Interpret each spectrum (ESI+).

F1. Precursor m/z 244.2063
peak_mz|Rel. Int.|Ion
69.070|33|C5H9+ (C12H17N lost)
157.101|100|C12H13+ (C5H13N lost)
159.117|38|C12H15+ (C5H11N lost)
171.117|159|C13H15+ (C4H11N lost)
185.133|136|C14H17+ (C3H9N lost)
227.179|45|C17H23+ (NH3 lost)
244.206|999|C17H26N+ (precursor)
ID: Ion formula C17H26N+; adduct and structure open. Eluted at 4.1 min.

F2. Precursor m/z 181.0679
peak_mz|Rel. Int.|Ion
119.086|33|C9H11+ (CH2OS lost)
121.101|14|C9H13+ (COS lost)
123.044|68|
130.077|18|
148.034|102|C9H8S+•
149.042|62|C9H9S+ (CH4O lost)
163.058|85|C10H11S+ (H2O lost)
164.065|349|C10H12S+•
181.068|999|C10H13OS+ (precursor)
ID: Ion formula C10H13OS+; adduct and structure open. Eluted at 3.2 min.

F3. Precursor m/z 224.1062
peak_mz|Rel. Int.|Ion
53.955|21|
54.976|22|
59.082|26|
77.946|30|
79.054|68|C6H7+ (C9H7NO lost)
91.054|34|C7H7+ (C8H7NO lost)
93.070|39|C7H9+ (C8H5NO lost)
106.065|86|C7H8N+ (C8H6O lost)
118.065|207|C8H8N+ (C7H6O lost)
144.932|29|
146.060|202|C9H8NO+ (C6H6 lost)
165.054|63|
190.176|31|
196.112|231|C14H14N+ (CO lost)
196.808|37|
206.096|33|C15H12N+ (H2O lost)
224.107|999|C15H14NO+ (precursor)
ID: Likely formula C15H13NO ([M+H]+, ion C15H14NO+). Eluted at 4.7 min.

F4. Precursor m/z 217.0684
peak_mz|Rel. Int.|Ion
80.948|114|
90.977|45|
155.085|56|C12H11+ (CH2OS lost)
185.042|74|C12H9S+ (CH4O lost)
200.066|799|C13H12S+•
217.068|999|C13H13OS+ (precursor)
ID: Likely formula C13H12OS ([M+H]+, ion C13H13OS+). Eluted at 3.9 min.
Possible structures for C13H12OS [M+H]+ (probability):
  1-methylsulfinyl-4-phenylbenzene, CS(=O)c1ccc(-c2ccccc2)cc1 8%
  1-methylsulfinyl-2-phenylbenzene, CS(=O)c1ccccc1-c1ccccc1 6%
  other 86%

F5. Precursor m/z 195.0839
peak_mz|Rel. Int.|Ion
58.066|36|
133.101|24|C10H13+ (CH2OS lost)
135.044|47|
136.048|94|
144.094|21|
149.042|68|C9H9S+ (C2H6O lost)
162.050|101|C10H10S+•
163.058|55|C10H11S+ (CH4O lost)
177.073|63|C11H13S+ (H2O lost)
178.081|351|C11H14S+•
195.084|999|C11H15OS+ (precursor)
ID: Best ion formula, uncertain: C11H15OS+. Eluted at 3.7 min.

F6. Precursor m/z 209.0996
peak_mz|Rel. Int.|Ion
51.019|17|
149.042|50|C9H9S+ (C3H8O lost)
150.066|61|
155.806|24|
158.109|30|C12H14+•
161.961|22|
162.050|28|C10H10S+•
163.057|121|C10H11S+ (C2H6O lost)
170.935|25|
176.066|156|C11H12S+•
177.073|36|C11H13S+ (CH4O lost)
191.089|88|C12H15S+ (H2O lost)
192.097|228|C12H16S+•
209.099|999|C12H17OS+ (precursor)
ID: Ion formula C12H17OS+; adduct and structure open. Eluted at 4.1 min.

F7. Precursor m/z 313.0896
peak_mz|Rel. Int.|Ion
60.010|72|
67.038|58|
70.993|59|
99.044|109|C5H7O2+
122.855|70|
155.032|265|C5H8NaO4+ (C7H10O4 lost)
159.065|280|C7H11O4+ (C5H7NaO4 lost)
181.047|225|C7H10NaO4+ (C5H8O4 lost)
313.089|999|C12H18NaO8+ (precursor)
ID: Likely formula C12H18O8 ([M+Na]+, ion C12H18NaO8+). Eluted at 3.6 min.
Possible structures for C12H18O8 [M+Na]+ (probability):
  COC(=O)CCC(=O)OCCOC(=O)CCC(=O)OC 17%
  2-(2-acetyloxypropanoyloxy)ethyl 2-acetyloxypropanoate, CC(=O)OC(C)C(=O)OCCOC(=O)C(C)OC(C)=O 11%
  2,3-diacetyloxypropyl 2-acetyloxypropanoate, CC(=O)OCC(COC(=O)C(C)OC(C)=O)OC(C)=O 10%
  2-(3-acetyloxypropanoyloxy)ethyl 3-acetyloxypropanoate, CC(=O)OCCC(=O)OCCOC(=O)CCOC(C)=O 9%
  other 53%

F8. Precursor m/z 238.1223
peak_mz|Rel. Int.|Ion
50.918|26|
118.065|172|C8H8N+ (C8H8O lost)
120.081|48|C8H10N+ (C8H6O lost)
132.081|97|C9H10N+ (C7H6O lost)
146.060|51|C9H8NO+ (C7H8 lost)
160.076|101|C10H10NO+ (C6H6 lost)
210.128|241|C15H16N+ (CO lost)
238.122|999|C16H16NO+ (precursor)
ID: Ion formula C16H16NO+; adduct and structure open. Eluted at 5.1 min.
Possible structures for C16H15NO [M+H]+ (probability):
  8-methyl-3-phenyl-3,4-dihydro-1H-quinolin-2-one, Cc1cccc2c1NC(=O)C(c1ccccc1)C2 8%
  1-methyl-3-phenyl-3,4-dihydroquinolin-2-one, CN1C(=O)C(c2ccccc2)Cc2ccccc21 5%
  1-methyl-3-phenyl-3,3a-dihydrocyclohepta[b]pyrrol-2-one, CN1C(=O)C(c2ccccc2)C2C=CC=CC=C21 4%
  other 83%

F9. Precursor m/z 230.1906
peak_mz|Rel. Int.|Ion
62.032|21|
69.070|34|C5H9+ (C11H15N lost)
98.096|26|C6H12N+ (C10H12 lost)
131.086|42|C10H11+ (C6H13N lost)
143.086|84|C11H11+ (C5H13N lost)
145.101|56|C11H13+ (C5H11N lost)
153.089|30|
157.101|225|C12H13+ (C4H11N lost)
171.117|134|C13H15+ (C3H9N lost)
213.165|57|C16H21+ (NH3 lost)
230.191|999|C16H24N+ (precursor)
ID: Ion formula C16H24N+; adduct and structure open. Eluted at 3.8 min.

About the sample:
Source given for the study: environmental samples
Acquired on: Q Exactive
Study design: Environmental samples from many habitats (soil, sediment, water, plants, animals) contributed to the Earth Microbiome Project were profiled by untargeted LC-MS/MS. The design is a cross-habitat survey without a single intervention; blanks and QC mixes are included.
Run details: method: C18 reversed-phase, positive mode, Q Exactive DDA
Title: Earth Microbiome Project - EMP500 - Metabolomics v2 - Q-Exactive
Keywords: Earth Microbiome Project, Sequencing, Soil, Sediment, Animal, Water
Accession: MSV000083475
